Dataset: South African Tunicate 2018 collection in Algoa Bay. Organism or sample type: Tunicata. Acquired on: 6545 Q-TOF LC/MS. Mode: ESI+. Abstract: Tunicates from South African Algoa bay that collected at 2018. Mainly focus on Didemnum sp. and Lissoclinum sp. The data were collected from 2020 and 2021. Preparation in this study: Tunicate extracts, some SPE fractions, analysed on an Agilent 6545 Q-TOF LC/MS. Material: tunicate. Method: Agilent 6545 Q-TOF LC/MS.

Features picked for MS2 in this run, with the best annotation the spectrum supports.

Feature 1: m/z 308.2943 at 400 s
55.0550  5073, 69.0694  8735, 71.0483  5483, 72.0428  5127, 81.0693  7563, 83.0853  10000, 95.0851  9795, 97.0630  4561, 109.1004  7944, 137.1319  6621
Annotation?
Ion formula C20H38NO+; adduct and structure open.
Peak assignments: 137.1319: C10H17+; 109.1004: C8H13+; 95.0851: C7H11+; 83.0853: C6H11+; 81.0693: C6H9+; 71.0483: C4H7O+; 69.0694: C5H9+; 55.0550: C4H7+

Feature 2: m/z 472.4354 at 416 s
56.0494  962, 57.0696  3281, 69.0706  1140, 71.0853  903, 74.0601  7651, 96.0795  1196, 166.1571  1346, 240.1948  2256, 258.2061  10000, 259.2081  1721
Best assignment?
Ion formula probably C28H58NO4+.
Peak assignments: 258.2061: C14H28NO3+; 240.1948: C14H26NO2+; 74.0601: C3H8NO+; 71.0853: C5H11+; 69.0706: C5H9+; 57.0696: C4H9+; 56.0494: C3H6N+

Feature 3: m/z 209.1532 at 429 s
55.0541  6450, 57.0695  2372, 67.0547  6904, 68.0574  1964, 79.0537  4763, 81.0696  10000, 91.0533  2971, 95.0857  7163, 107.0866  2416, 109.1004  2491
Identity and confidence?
Ion formula C13H21O2+; adduct and structure open.
Peak assignments: 109.1004: C8H13+; 95.0857: C7H11+; 91.0533: C7H7+; 81.0696: C6H9+; 79.0537: C6H7+; 67.0547: C5H7+; 57.0695: C4H9+; 55.0541: C4H7+

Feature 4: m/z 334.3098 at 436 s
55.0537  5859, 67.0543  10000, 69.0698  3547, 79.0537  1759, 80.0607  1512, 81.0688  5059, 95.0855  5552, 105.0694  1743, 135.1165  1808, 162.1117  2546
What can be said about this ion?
Ion formula C22H40NO+; adduct and structure open.
Peak assignments: 135.1165: C10H15+; 105.0694: C8H9+; 95.0855: C7H11+; 79.0537: C6H7+; 69.0698: C5H9+; 67.0543: C5H7+; 55.0537: C4H7+

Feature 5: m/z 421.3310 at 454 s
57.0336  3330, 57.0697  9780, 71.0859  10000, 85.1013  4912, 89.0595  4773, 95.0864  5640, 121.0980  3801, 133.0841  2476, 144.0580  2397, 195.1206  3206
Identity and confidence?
Ion formula C26H45O4+; adduct and structure open.
Ranked candidates for C26H44O4 [M+H]+: 0.18 CCCCCCCCCCCCCCCCCCCC1=C(O)C(=O)C(C)=C(O)C1=O; 0.08 CCCCCCCCCCCCCCCCCCCC1=C(O)C(=O)C=C(OC)C1=O; 0.74 something else
Peak assignments: 95.0864: C7H11+; 85.1013: C6H13+; 71.0859: C5H11+; 57.0697: C4H9+; 57.0336: C3H5O+

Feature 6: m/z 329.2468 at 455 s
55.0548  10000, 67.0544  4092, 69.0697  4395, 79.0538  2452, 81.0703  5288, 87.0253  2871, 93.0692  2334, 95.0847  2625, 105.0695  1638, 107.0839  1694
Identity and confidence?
Ion formula C22H33O2+; adduct and structure open.
Peak assignments: 105.0695: C8H9+; 95.0847: C7H11+; 93.0692: C7H9+; 81.0703: C6H9+; 79.0538: C6H7+; 69.0697: C5H9+; 67.0544: C5H7+; 55.0548: C4H7+

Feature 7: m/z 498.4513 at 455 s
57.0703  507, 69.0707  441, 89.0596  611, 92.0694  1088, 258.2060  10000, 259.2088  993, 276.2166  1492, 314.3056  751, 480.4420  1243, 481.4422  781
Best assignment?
Ion formula C30H60NO4+; adduct and structure open.
Peak assignments: 480.4420: C30H58NO3+ (H2O lost); 314.3056: C19H40NO2+; 276.2166: C14H30NO4+; 258.2060: C14H28NO3+; 69.0707: C5H9+; 57.0703: C4H9+

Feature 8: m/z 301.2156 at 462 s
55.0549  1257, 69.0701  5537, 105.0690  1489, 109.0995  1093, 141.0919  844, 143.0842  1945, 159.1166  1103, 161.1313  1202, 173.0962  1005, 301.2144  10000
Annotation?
Ion formula C20H29O2+; adduct and structure open.
Peak assignments: 301.2144: C20H29O2+ precursor; 173.0962: C12H13O+; 159.1166: C12H15+; 105.0690: C8H9+; 69.0701: C5H9+; 55.0549: C4H7+

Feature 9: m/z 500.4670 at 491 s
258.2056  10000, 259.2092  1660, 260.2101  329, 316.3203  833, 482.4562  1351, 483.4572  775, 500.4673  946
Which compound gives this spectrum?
Ion C30H62NO4+, likely [M+H]+ of C30H61NO4; structure open.
Peak assignments: 500.4673: C30H62NO4+ precursor; 482.4562: C30H60NO3+ (H2O lost); 316.3203: C19H42NO2+; 258.2056: C14H28NO3+

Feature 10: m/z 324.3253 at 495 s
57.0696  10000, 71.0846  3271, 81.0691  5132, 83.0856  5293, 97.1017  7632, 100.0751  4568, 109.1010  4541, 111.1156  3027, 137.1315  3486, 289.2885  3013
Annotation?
Ion formula C21H42NO+; adduct and structure open.
Peak assignments: 289.2885: C21H37+ (H2O + NH3 lost); 137.1315: C10H17+; 109.1010: C8H13+; 100.0751: C5H10NO+; 97.1017: C7H13+; 83.0856: C6H11+; 81.0691: C6H9+; 71.0846: C5H11+; 57.0696: C4H9+

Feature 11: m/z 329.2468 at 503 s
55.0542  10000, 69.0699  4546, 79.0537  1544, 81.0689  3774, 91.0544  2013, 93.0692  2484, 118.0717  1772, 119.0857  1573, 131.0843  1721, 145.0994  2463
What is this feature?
Ion formula C22H33O2+; adduct and structure open.
Peak assignments: 119.0857: C9H11+; 93.0692: C7H9+; 91.0544: C7H7+; 81.0689: C6H9+; 79.0537: C6H7+; 69.0699: C5H9+; 55.0542: C4H7+

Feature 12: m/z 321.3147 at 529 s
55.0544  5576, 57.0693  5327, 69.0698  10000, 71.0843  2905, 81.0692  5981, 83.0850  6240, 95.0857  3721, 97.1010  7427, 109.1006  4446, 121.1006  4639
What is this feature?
Ion formula C22H41O+; adduct and structure open. Possibly formed in the source.
Peak assignments: 121.1006: C9H13+; 109.1006: C8H13+; 97.1010: C7H13+; 95.0857: C7H11+; 83.0850: C6H11+; 81.0692: C6H9+; 69.0698: C5H9+; 57.0693: C4H9+; 55.0544: C4H7+

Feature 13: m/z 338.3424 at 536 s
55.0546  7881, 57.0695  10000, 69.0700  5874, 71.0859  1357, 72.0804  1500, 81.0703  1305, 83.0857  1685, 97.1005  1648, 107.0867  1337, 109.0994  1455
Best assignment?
Ion C22H44NO+, likely [M+H]+ of C22H43NO; structure open. Class: Fatty Acyls.
Peak assignments: 97.1005: C7H13+; 83.0857: C6H11+; 81.0703: C6H9+; 72.0804: C4H10N+; 71.0859: C5H11+; 69.0700: C5H9+; 57.0695: C4H9+; 55.0546: C4H7+

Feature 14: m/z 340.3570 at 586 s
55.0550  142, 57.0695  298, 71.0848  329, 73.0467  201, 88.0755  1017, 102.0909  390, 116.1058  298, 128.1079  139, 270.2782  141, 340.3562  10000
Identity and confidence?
Ion C22H46NO+, likely [M+H]+ of C22H45NO; structure open.
Ranked candidates for C22H45NO [M+H]+: 0.49 Docosanamide, CCCCCCCCCCCCCCCCCCCCCC(N)=O; 0.11 amylamine-C17:0, CCCCCCCCCCCCCCCCC(=O)NCCCCC; 0.05 4-octadecylmorpholine, CCCCCCCCCCCCCCCCCCN1CCOCC1; 0.35 something else
Peak assignments: 340.3562: C22H46NO+ precursor; 270.2782: C17H36NO+ (C5H10 lost); 102.0909: C5H12NO+; 88.0755: C4H10NO+; 71.0848: C5H11+; 57.0695: C4H9+; 55.0550: C4H7+

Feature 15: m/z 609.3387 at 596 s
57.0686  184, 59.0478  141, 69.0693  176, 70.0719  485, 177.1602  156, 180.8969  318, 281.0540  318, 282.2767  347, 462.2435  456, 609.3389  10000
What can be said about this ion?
Not annotated.

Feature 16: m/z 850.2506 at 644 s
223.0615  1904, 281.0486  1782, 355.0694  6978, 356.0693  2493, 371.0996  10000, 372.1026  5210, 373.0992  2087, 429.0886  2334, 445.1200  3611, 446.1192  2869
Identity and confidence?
Not annotated.

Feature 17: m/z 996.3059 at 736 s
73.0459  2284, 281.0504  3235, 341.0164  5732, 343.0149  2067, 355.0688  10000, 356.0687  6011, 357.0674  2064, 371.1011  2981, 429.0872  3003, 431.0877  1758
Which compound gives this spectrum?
No annotation.

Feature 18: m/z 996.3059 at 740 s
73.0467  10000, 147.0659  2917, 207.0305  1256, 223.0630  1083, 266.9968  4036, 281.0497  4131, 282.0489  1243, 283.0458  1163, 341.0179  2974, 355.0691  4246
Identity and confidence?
No annotation.

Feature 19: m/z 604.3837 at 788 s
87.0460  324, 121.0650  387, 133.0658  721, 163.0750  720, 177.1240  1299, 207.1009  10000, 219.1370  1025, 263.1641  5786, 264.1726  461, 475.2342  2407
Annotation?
Cc1cc(CCC(=O)OCCOCCOCCOC(=O)CCc2cc(C)c(O)c(C(C)(C)C)c2)cc(C(C)(C)C)c1O or a close isomer (C34H50O8, [M+NH4]+). Class: Benzene and substituted derivatives.
Ranked candidates for C34H50O8 [M+NH4]+: 0.39 Cc1cc(CCC(=O)OCCOCCOCCOC(=O)CCc2cc(C)c(O)c(C(C)(C)C)c2)cc(C(C)(C)C)c1O; 0.05 Cc1cc(O)c(C(C)(C)C)cc1CCC(=O)OCCOCCOCCOC(=O)CCc1cc(C(C)(C)C)c(O)cc1C; 0.56 something else
Peak assignments: 475.2342: C26H35O8+; 263.1641: C16H23O3+; 219.1370: C14H19O2+; 207.1009: C12H15O3+; 163.0750: C10H11O2+
